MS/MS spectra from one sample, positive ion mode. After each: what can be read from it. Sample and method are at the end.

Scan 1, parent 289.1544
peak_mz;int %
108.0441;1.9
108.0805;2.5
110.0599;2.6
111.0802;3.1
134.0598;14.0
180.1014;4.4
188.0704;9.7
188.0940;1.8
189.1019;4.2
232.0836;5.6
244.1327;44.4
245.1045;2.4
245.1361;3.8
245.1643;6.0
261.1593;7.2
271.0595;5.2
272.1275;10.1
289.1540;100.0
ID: C16H21N2O3+; most likely C16H20N2O3 as [M+H]+. No structure assigned. Observed at 264 s.
Peak formulas, by exact mass: 108.0441 C6H6NO+; 108.0805 C7H10N+; 110.0599 C6H8NO+; 111.0802 C7H11O+; 134.0598 C8H8NO+; 180.1014 C10H14NO2+; 188.0704 C11H10NO2+; 189.1019 C11H13N2O+; 232.0836 C12H12N2O3+•; 244.1327 C15H18NO2+ (loss of CH3NO); 245.1643 C15H21N2O+ (loss of CO2); 261.1593 C15H21N2O2+ (loss of CO); 272.1275 C16H18NO3+ (loss of NH3); 289.1540 precursor

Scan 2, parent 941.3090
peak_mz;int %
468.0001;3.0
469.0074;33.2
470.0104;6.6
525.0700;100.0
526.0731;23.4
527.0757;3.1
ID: Unassigned. Observed at 278 s.

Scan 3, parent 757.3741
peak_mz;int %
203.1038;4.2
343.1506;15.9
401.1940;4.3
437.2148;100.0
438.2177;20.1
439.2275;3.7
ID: No annotation. Observed at 272 s.

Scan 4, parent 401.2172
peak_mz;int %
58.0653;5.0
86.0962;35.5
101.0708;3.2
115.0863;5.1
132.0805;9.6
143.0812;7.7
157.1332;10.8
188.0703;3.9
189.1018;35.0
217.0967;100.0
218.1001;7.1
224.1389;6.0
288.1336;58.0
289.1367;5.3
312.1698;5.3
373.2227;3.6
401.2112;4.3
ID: The ion is C21H29N4O4+. Class: Carboxylic acids and derivatives. Observed at 258 s.
Peak formulas, by exact mass: 58.0653 C3H8N+; 86.0962 C5H12N+; 115.0863 C5H11N2O+; 132.0805 C9H10N+; 143.0812 C6H11N2O2+; 157.1332 C8H17N2O+; 189.1018 C11H13N2O+; 217.0967 C12H13N2O2+; 224.1389 C11H18N3O2+; 288.1336 C15H18N3O3+; 312.1698 C18H22N3O2+ (loss of C3H7NO2)

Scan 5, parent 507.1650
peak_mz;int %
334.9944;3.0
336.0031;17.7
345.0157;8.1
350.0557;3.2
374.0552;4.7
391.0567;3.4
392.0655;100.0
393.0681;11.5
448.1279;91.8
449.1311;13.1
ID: Unassigned. Observed at 293 s.

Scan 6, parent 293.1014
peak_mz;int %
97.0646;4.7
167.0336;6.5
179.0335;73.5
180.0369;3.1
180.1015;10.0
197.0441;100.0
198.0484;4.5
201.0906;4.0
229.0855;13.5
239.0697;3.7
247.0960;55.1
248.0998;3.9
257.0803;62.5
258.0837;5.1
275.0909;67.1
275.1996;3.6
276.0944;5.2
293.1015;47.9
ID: The ion is C15H17O6+. Observed at 259 s.
Peak formulas, by exact mass: 97.0646 C6H9O+; 167.0336 C8H7O4+; 179.0335 C9H7O4+; 197.0441 C9H9O5+ (loss of C6H8O); 201.0906 C13H13O2+ (loss of C2H4O4); 229.0855 C14H13O3+ (loss of CH2O2 + H2O); 247.0960 C14H15O4+ (loss of CH2O2); 257.0803 C15H13O4+ (loss of 2 H2O); 275.0909 C15H15O5+ (loss of H2O); 293.1015 precursor

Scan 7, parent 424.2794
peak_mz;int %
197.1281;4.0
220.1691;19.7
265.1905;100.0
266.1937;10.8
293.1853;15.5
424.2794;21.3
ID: C22H38N3O5+; most likely C22H37N3O5 as [M+H]+. No structure assigned. Class: Carboxylic acids and derivatives. Observed at 296 s.
Peak formulas, by exact mass: 220.1691 C14H22NO+; 265.1905 C15H25N2O2+; 293.1853 C16H25N2O3+; 424.2794 precursor

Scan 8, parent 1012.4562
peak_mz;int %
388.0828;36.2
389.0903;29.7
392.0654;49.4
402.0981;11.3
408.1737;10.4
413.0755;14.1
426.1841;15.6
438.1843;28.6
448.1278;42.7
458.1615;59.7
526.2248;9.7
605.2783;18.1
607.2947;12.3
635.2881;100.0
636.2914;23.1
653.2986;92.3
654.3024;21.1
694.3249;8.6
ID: Unknown. Observed at 295 s.

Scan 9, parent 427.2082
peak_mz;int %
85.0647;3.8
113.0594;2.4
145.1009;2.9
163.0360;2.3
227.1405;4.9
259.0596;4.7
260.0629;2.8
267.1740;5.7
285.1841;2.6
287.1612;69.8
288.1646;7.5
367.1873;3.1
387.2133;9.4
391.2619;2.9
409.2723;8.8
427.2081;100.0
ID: C23H32NaO6+; most likely C23H32O6 as [M+Na]+. No structure assigned. Observed at 310 s.
Peak formulas, by exact mass: 85.0647 C5H9O+; 145.1009 C11H13+; 227.1405 C14H20NaO+; 259.0596 C14H11O5+; 267.1740 C19H23O+; 287.1612 C16H24NaO3+; 367.1873 C21H28NaO4+ (loss of C2H4O2); 427.2081 precursor

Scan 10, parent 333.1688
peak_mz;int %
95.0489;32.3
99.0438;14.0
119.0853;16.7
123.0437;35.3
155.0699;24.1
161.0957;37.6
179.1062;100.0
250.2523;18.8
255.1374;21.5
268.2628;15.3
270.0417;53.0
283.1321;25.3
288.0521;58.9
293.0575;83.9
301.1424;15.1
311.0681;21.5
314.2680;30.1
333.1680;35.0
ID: The ion is C19H25O5+. Observed at 292 s.
Peak formulas, by exact mass: 95.0489 C6H7O+; 99.0438 C5H7O2+; 119.0853 C9H11+; 123.0437 C7H7O2+; 155.0699 C8H11O3+; 161.0957 C11H13O+; 179.1062 C11H15O2+; 255.1374 C17H19O2+ (loss of C2H6O3); 283.1321 C18H19O3+ (loss of CH6O2); 301.1424 C18H21O4+ (loss of CH4O); 333.1680 precursor

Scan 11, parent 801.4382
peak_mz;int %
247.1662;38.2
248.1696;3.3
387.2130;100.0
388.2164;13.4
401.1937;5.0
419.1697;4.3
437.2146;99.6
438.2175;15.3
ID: Not annotated. Observed at 269 s.

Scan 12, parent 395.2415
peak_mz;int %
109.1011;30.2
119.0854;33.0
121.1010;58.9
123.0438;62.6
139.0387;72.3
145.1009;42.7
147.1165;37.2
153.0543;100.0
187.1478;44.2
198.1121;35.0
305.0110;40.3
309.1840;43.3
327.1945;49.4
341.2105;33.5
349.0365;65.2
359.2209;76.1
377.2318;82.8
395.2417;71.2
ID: The ion is C22H35O6+. Class: Prenol lipids. Observed at 258 s.
Peak formulas, by exact mass: 109.1011 C8H13+; 119.0854 C9H11+; 121.1010 C9H13+; 123.0438 C7H7O2+; 139.0387 C7H7O3+; 145.1009 C11H13+; 147.1165 C11H15+; 153.0543 C8H9O3+; 187.1478 C14H19+; 309.1840 C21H25O2+ (loss of CH10O4); 327.1945 C21H27O3+ (loss of CH8O3); 341.2105 C22H29O3+ (loss of 3 H2O); 359.2209 C22H31O4+ (loss of 2 H2O); 377.2318 C22H33O5+ (loss of H2O); 395.2417 precursor

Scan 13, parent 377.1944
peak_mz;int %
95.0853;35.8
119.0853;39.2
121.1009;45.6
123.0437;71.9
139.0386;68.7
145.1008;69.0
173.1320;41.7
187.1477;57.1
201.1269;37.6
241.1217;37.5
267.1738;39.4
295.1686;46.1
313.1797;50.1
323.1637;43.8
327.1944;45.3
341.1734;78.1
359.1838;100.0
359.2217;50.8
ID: The ion is C21H29O6+. Class: Prenol lipids. Observed at 255 s.
Peak formulas, by exact mass: 95.0853 C7H11+; 119.0853 C9H11+; 121.1009 C9H13+; 123.0437 C7H7O2+; 139.0386 C7H7O3+; 145.1008 C11H13+; 173.1320 C13H17+; 187.1477 C14H19+; 201.1269 C14H17O+; 241.1217 C16H17O2+; 267.1738 C19H23O+; 295.1686 C20H23O2+ (loss of CH6O4); 313.1797 C20H25O3+ (loss of CH2O2 + H2O); 323.1637 C21H23O3+ (loss of 3 H2O); 341.1734 C21H25O4+ (loss of 2 H2O); 359.1838 C21H27O5+ (loss of H2O)

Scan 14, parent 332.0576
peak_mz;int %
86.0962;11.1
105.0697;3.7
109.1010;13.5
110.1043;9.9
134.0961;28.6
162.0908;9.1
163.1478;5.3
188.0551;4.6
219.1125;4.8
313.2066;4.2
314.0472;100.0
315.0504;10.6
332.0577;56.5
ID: Level 4: C16H14NO5S+. Observed at 280 s.
Peak formulas, by exact mass: 314.0472 C16H12NO4S+ (loss of H2O); 332.0577 precursor

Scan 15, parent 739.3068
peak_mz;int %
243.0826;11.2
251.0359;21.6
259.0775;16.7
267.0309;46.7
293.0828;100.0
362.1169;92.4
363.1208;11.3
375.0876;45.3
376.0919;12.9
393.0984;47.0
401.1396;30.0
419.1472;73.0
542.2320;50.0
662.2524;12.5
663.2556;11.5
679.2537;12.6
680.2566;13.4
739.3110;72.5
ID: Unknown. Observed at 271 s.

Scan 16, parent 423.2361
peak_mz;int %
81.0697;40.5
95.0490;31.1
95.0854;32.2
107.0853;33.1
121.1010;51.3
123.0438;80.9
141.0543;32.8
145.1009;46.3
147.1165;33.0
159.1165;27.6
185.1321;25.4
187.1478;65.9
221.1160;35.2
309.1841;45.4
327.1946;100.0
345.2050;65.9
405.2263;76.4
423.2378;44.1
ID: The ion is C23H35O7+. Observed at 273 s.
Peak formulas, by exact mass: 81.0697 C6H9+; 95.0490 C6H7O+; 95.0854 C7H11+; 107.0853 C8H11+; 121.1010 C9H13+; 123.0438 C7H7O2+; 141.0543 C7H9O3+; 145.1009 C11H13+; 147.1165 C11H15+; 159.1165 C12H15+; 185.1321 C14H17+; 187.1478 C14H19+; 221.1160 C13H17O3+; 309.1841 C21H25O2+; 327.1946 C21H27O3+ (loss of C2H8O4); 345.2050 C21H29O4+ (loss of C2H6O3); 405.2263 C23H33O6+ (loss of H2O); 423.2378 precursor

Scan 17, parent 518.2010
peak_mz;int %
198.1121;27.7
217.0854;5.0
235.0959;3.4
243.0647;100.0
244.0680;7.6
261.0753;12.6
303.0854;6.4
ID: Level 4: C26H32NO10+. Observed at 254 s.
Peak formulas, by exact mass: 198.1121 C10H16NO3+; 217.0854 C13H13O3+; 243.0647 C14H11O4+; 261.0753 C14H13O5+; 303.0854 C16H15O6+

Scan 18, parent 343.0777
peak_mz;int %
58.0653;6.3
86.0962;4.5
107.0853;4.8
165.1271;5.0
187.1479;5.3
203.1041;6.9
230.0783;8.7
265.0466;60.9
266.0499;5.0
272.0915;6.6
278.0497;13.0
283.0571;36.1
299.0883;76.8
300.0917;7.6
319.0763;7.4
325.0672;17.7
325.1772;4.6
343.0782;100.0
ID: C16H16NaO7+; most likely C16H16O7 as [M+Na]+. No structure assigned. Observed at 255 s.
Peak formulas, by exact mass: 107.0853 C8H11+; 230.0783 C10H14O6+•; 265.0466 C14H10NaO4+ (loss of C2H6O3); 283.0571 C14H12NaO5+ (loss of C2H4O2); 299.0883 C15H16NaO5+ (loss of CO2); 325.0672 C16H14NaO6+ (loss of H2O); 343.0782 precursor

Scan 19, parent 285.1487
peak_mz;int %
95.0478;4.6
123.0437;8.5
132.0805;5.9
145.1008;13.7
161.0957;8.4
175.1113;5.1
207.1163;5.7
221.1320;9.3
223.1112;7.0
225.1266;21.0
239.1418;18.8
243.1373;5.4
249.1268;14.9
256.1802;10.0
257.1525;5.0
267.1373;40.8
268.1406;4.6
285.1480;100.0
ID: The ion is C18H21O3+. Observed at 273 s.
Peak formulas, by exact mass: 123.0437 C7H7O2+; 145.1008 C11H13+; 161.0957 C11H13O+; 175.1113 C12H15O+; 207.1163 C16H15+ (loss of C2H6O3); 221.1320 C17H17+ (loss of CH2O2 + H2O); 223.1112 C16H15O+ (loss of C2H6O2); 225.1266 C16H17O+ (loss of C2H4O2); 239.1418 C17H19O+ (loss of CH2O2); 243.1373 C16H19O2+ (loss of C2H2O); 249.1268 C18H17O+ (loss of 2 H2O); 257.1525 C17H21O2+ (loss of CO); 267.1373 C18H19O2+ (loss of H2O); 285.1480 precursor

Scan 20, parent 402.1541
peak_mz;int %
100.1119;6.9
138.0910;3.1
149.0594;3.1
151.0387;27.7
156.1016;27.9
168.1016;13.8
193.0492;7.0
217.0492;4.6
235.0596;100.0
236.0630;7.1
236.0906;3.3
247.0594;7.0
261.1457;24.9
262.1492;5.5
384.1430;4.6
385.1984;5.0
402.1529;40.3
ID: C21H24NO7+; most likely C21H23NO7 as [M+H]+. No structure assigned. Observed at 268 s.
Peak formulas, by exact mass: 100.1119 C6H14N+; 151.0387 C8H7O3+; 156.1016 C8H14NO2+; 168.1016 C9H14NO2+; 193.0492 C10H9O4+; 217.0492 C12H9O4+; 235.0596 C12H11O5+; 247.0594 C13H11O5+; 384.1430 C21H22NO6+ (loss of H2O); 402.1529 precursor

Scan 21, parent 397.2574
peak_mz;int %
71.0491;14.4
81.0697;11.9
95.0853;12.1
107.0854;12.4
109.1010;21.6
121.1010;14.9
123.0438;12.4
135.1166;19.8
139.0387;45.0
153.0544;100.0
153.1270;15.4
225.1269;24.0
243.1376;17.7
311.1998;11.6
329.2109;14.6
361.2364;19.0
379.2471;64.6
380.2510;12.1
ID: The ion is C22H37O6+. Class: Prenol lipids. Observed at 280 s.
Peak formulas, by exact mass: 71.0491 C4H7O+; 81.0697 C6H9+; 95.0853 C7H11+; 107.0854 C8H11+; 109.1010 C8H13+; 121.1010 C9H13+; 123.0438 C7H7O2+; 135.1166 C10H15+; 139.0387 C7H7O3+; 153.0544 C8H9O3+; 153.1270 C10H17O+; 311.1998 C21H27O2+ (loss of CH10O4); 329.2109 C21H29O3+ (loss of CH8O3); 361.2364 C22H33O4+ (loss of 2 H2O); 379.2471 C22H35O5+ (loss of H2O)

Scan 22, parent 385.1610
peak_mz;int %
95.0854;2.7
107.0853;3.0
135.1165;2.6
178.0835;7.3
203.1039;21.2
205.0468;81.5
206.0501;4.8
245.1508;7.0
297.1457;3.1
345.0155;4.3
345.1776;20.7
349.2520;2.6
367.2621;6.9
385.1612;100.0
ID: C20H26NaO6+; most likely C20H26O6 as [M+Na]+. No structure assigned. Observed at 298 s.
Peak formulas, by exact mass: 203.1039 C11H16NaO2+; 205.0468 C9H10NaO4+; 245.1508 C14H22NaO2+; 385.1612 precursor

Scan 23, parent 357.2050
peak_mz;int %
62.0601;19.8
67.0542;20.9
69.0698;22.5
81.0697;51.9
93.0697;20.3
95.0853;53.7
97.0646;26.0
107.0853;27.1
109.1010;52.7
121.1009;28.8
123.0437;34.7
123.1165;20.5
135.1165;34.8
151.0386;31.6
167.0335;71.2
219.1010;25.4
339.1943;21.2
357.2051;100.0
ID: The ion is C22H29O4+. Observed at 304 s.
Peak formulas, by exact mass: 67.0542 C5H7+; 69.0698 C5H9+; 81.0697 C6H9+; 93.0697 C7H9+; 95.0853 C7H11+; 97.0646 C6H9O+; 107.0853 C8H11+; 109.1010 C8H13+; 121.1009 C9H13+; 123.0437 C7H7O2+; 123.1165 C9H15+; 135.1165 C10H15+; 151.0386 C8H7O3+; 167.0335 C8H7O4+; 219.1010 C13H15O3+; 339.1943 C22H27O3+ (loss of H2O); 357.2051 precursor

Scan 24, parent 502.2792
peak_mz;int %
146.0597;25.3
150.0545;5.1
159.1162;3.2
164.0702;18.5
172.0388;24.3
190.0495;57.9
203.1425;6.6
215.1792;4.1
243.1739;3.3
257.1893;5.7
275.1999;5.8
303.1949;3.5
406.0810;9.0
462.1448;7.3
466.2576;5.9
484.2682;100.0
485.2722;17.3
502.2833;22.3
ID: The ion is C28H40NO7+. Observed at 297 s.
Peak formulas, by exact mass: 146.0597 C9H8NO+; 150.0545 C8H8NO2+; 164.0702 C9H10NO2+; 172.0388 C10H6NO2+; 190.0495 C10H8NO3+; 203.1425 C14H19O+; 215.1792 C16H23+; 257.1893 C18H25O+; 275.1999 C18H27O2+; 466.2576 C28H36NO5+ (loss of 2 H2O); 484.2682 C28H38NO6+ (loss of H2O); 502.2833 precursor

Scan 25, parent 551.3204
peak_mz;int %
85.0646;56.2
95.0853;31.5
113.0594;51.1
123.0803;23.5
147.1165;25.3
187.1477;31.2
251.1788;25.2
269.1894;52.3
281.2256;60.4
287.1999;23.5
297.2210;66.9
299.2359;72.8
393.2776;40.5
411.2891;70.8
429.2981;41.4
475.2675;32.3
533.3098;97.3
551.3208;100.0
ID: The ion is C30H47O9+. Observed at 301 s.
Peak formulas, by exact mass: 85.0646 C5H9O+; 95.0853 C7H11+; 113.0594 C6H9O2+; 123.0803 C8H11O+; 147.1165 C11H15+; 187.1477 C14H19+; 251.1788 C19H23+; 269.1894 C19H25O+; 281.2256 C21H29+; 287.1999 C19H27O2+; 297.2210 C21H29O+; 299.2359 C21H31O+; 393.2776 C27H37O2+; 411.2891 C27H39O3+; 429.2981 C27H41O4+; 475.2675 C27H39O7+ (loss of C3H8O2); 533.3098 C30H45O8+ (loss of H2O); 551.3208 precursor

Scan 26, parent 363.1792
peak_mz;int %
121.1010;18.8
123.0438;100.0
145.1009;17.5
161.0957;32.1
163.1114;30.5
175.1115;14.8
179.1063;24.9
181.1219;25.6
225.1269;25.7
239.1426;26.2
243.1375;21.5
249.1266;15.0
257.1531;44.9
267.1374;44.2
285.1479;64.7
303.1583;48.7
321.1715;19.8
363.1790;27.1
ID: C20H27O6+; most likely C20H26O6 as [M+H]+. No structure assigned. Observed at 298 s.
Peak formulas, by exact mass: 121.1010 C9H13+; 123.0438 C7H7O2+; 145.1009 C11H13+; 161.0957 C11H13O+; 163.1114 C11H15O+; 175.1115 C12H15O+; 179.1063 C11H15O2+; 181.1219 C11H17O2+; 225.1269 C16H17O+; 239.1426 C17H19O+; 243.1375 C16H19O2+; 249.1266 C18H17O+; 257.1531 C17H21O2+; 267.1374 C18H19O2+ (loss of C2H8O4); 285.1479 C18H21O3+ (loss of C2H6O3); 303.1583 C18H23O4+ (loss of C2H4O2); 363.1790 precursor

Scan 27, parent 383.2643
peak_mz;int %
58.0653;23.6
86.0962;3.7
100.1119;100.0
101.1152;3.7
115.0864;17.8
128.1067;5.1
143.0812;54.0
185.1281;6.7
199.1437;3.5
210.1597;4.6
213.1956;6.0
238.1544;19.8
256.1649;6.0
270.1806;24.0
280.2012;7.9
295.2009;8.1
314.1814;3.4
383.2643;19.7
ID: C19H35N4O4+; most likely C19H34N4O4 as [M+H]+. No structure assigned. Class: Carboxylic acids and derivatives. Observed at 269 s.
Peak formulas, by exact mass: 58.0653 C3H8N+; 100.1119 C6H14N+; 115.0864 C5H11N2O+; 128.1067 C7H14NO+; 143.0812 C6H11N2O2+; 185.1281 C9H17N2O2+; 210.1597 C11H20N3O+; 213.1956 C12H25N2O+; 238.1544 C12H20N3O2+; 256.1649 C12H22N3O3+; 270.1806 C13H24N3O3+; 280.2012 C15H26N3O2+; 295.2009 C16H27N2O3+ (loss of C3H8N2O); 383.2643 precursor

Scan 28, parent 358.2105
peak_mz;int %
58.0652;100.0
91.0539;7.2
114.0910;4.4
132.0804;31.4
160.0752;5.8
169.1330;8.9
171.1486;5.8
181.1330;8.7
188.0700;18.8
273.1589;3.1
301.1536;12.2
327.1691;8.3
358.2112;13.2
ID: Ion formula probably C20H28N3O3+. Observed at 275 s.
Peak formulas, by exact mass: 58.0652 C3H8N+; 91.0539 C7H7+; 114.0910 C6H12NO+; 132.0804 C9H10N+; 160.0752 C10H10NO+; 169.1330 C9H17N2O+; 171.1486 C9H19N2O+; 181.1330 C10H17N2O+; 188.0700 C11H10NO2+; 301.1536 C17H21N2O3+ (loss of C3H7N); 327.1691 C19H23N2O3+ (loss of CH5N); 358.2112 precursor

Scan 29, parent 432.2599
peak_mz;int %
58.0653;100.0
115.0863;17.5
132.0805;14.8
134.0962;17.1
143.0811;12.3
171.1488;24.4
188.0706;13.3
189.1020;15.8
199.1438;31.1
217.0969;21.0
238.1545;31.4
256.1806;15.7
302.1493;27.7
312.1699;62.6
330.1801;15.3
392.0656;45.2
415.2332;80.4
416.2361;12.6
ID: Tentoxin, CC(C)CC1NC(=O)C(C)N(C)C(=O)CNC(=O)C(=Cc2ccccc2)N(C)C1=O or a close isomer (C22H30N4O4, [M+NH4]+). Class: Carboxylic acids and derivatives. Observed at 262 s.
Peak formulas, by exact mass: 58.0653 C3H8N+; 115.0863 C5H11N2O+; 132.0805 C9H10N+; 134.0962 C9H12N+; 143.0811 C6H11N2O2+; 171.1488 C9H19N2O+; 188.0706 C11H10NO2+; 189.1020 C11H13N2O+; 199.1438 C10H19N2O2+; 217.0969 C12H13N2O2+; 238.1545 C12H20N3O2+; 256.1806 C16H22N3+; 302.1493 C16H20N3O3+; 312.1699 C18H22N3O2+; 330.1801 C18H24N3O3+; 415.2332 C22H31N4O4+ (loss of NH3)
Candidates for C22H30N4O4 [M+NH4]+, with the chance of each: Tentoxin, CC(C)CC1NC(=O)C(C)N(C)C(=O)CNC(=O)C(=Cc2ccccc2)N(C)C1=O: 0.49; CC(C)CC1NC(=O)C(=Cc2ccccc2)N(C)C(=O)CNC(=O)C(C)N(C)C1=O: 0.03; something else: 0.48

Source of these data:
Source: Alternaria
Acquired on: Q Exactive
Study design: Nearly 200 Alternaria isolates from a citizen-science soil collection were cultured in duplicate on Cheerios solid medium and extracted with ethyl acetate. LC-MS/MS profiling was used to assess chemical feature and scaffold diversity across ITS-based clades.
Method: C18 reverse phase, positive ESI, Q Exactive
Extract: ethyl acetate
Material: fungal culture extract
Time: 3 weeks
Data set: Chemical and Genetic Fungal Diversity
MassIVE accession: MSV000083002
